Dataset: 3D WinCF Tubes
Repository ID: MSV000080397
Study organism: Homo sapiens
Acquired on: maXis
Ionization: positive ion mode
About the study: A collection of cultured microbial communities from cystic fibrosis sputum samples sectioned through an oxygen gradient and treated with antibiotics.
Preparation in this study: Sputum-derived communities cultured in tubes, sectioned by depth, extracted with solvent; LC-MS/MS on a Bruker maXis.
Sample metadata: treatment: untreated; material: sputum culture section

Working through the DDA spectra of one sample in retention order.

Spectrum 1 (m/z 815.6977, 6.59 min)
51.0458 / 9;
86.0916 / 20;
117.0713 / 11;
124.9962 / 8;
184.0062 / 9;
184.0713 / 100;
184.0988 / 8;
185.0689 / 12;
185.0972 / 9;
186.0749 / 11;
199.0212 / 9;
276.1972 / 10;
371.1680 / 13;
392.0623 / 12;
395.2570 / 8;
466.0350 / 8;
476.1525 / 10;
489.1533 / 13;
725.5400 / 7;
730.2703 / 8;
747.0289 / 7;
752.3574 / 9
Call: Lipid: SM 42:1;O2 (C47H95N2O6P, [M+H]+).
Peak assignments: 276.1972 C17H26NO2+

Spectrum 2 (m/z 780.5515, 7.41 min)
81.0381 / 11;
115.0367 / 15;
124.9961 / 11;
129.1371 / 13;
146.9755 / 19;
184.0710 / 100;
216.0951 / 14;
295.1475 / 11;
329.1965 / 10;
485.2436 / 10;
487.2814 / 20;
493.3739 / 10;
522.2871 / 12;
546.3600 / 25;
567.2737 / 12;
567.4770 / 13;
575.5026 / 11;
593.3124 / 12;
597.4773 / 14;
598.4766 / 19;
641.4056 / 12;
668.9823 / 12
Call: PC 36:5, C44H78NO8P, [M+H]+; phosphatidylcholine by its class-specific fragments.
Peak assignments: 295.1475 C23H19+ | 487.2814 C25H44O7P+ | 575.5026 C37H67O4+

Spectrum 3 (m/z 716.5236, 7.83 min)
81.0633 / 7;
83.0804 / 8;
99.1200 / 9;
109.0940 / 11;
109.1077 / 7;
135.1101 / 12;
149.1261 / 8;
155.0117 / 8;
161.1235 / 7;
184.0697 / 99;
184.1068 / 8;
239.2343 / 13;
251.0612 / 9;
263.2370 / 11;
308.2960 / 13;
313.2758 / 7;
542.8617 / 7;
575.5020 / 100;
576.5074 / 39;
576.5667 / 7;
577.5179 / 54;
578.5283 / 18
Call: The ion is C39H75NO8P+. Class: Glycerophospholipids.
Peak assignments: 239.2343 C16H31O+ | 263.2370 C18H31O+ | 308.2960 C20H38NO+ | 575.5020 C37H67O4+ (C2H8NO4P lost) | 576.5667 C38H74NO2+ (CHO6P lost) | 577.5179 C37H69O4+ (C2H6NO4P lost)

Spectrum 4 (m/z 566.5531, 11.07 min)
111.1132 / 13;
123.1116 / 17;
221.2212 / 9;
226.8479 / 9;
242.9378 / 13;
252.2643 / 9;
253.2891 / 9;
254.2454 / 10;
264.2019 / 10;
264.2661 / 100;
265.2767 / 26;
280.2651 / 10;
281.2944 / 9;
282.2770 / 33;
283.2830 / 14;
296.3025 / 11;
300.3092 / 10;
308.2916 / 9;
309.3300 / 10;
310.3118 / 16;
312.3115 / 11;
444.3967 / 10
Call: [M+H]+ of Cer 18:1;O2/18:0, C36H71NO3 (rule-based lipid annotation).
Peak assignments: 253.2891 C18H37+ | 254.2454 C16H32NO+ | 264.2661 C18H34N+ | 282.2770 C18H36NO+ | 308.2916 C20H38NO+ | 310.3118 C20H40NO+
